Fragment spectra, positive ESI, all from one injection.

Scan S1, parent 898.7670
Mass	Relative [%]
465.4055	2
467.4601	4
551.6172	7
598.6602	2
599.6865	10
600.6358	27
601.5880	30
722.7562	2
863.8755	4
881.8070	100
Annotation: Not annotated. Retention 4210 s.

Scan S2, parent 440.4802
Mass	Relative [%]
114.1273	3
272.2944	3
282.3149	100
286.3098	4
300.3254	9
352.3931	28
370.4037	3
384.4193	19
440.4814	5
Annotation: Fragment formulas: 384.4193 C25H54NO+, 352.3931 C24H50N+, 300.3254 C19H42NO+, 286.3098 C18H40NO+, 282.3149 C19H40N+. Ion formula C29H62NO+; adduct and structure open. Retention 4215 s.

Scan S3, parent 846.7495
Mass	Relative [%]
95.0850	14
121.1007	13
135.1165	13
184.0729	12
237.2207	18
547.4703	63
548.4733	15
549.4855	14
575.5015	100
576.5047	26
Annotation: Fragments: 575.5015 C37H67O4+, 549.4855 C35H65O4+, 547.4703 C35H63O4+, 237.2207 C16H29O+, 135.1165 C10H15+, 95.0850 C7H11+. triacylglycerol; TG 50:3; C53H96O6; [M+NH4]+. Retention 4236 s.

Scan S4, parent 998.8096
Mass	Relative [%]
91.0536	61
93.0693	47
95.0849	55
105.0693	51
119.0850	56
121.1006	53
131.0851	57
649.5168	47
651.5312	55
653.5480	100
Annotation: Peaks explained: 653.5480 C43H73O4+, 91.0536 C7H7+. Lipid: TG 62:11 (C65H104O6, [M+NH4]+). Sum composition; the individual chains are not resolved. Retention 4250 s.

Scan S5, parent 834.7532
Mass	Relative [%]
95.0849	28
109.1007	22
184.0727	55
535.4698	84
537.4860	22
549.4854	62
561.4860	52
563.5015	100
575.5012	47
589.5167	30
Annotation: Fragments: 563.5015 C36H67O4+, 549.4854 C35H65O4+, 535.4698 C34H63O4+. Lipid: TG 49:2 (C52H96O6, [M+NH4]+). Retention 4265 s.

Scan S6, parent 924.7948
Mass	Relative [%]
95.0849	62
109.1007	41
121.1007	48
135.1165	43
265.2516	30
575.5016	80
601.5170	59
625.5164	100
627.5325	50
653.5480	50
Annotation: Main product ions: 653.5480 C43H73O4+, 627.5325 C41H71O4+, 625.5164 C41H69O4+, 601.5170 C39H69O4+, 575.5016 C37H67O4+, 95.0849 C7H11+. triacylglycerol; TG 56:6; C59H102O6; [M+NH4]+. Retention 4269 s.

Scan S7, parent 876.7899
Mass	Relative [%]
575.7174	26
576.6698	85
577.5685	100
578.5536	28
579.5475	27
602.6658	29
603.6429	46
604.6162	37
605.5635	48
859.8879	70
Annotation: Unknown. Retention 4287 s.

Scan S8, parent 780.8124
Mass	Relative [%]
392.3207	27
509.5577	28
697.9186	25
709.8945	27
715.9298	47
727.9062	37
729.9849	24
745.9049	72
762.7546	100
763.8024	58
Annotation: No annotation. Retention 4290 s.

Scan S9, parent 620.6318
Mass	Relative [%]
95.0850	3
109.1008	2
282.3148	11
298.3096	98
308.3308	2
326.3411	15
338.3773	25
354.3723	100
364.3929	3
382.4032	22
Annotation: Ion formula C41H82NO2+; adduct and structure open. Retention 4297 s.

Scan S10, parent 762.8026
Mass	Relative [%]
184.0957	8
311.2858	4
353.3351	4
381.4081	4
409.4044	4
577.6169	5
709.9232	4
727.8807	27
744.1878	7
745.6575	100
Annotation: Not annotated. Retention 4300 s.

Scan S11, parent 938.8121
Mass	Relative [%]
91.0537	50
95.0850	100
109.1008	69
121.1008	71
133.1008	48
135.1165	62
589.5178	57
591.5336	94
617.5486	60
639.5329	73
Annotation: Fragments: 591.5336 C38H71O4+, 95.0850 C7H11+. triacylglycerol; TG 57:6; C60H104O6; [M+NH4]+. Only the total of carbons and double bonds is known. Retention 4300 s.

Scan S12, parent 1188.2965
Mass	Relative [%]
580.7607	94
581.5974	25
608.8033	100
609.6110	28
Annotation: Unassigned. Retention 4305 s.

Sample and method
Organism: Homo sapiens
Mass spectrometer: LTQ Orbitrap Velos
Preparation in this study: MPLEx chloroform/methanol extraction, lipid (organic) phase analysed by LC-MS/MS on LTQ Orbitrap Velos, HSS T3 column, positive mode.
Run details: time: 24 h; material: primary human microvascular endothelial cells; treatment: icMERS-CoV infection; method: lipidomics, positive mode, HSS T3 column, LTQ Orbitrap Velos; extract: MPLEx chloroform phase (lipids)
Project: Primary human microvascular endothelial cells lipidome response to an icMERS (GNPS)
Tags: omics, lipidomics, MERS-CoV
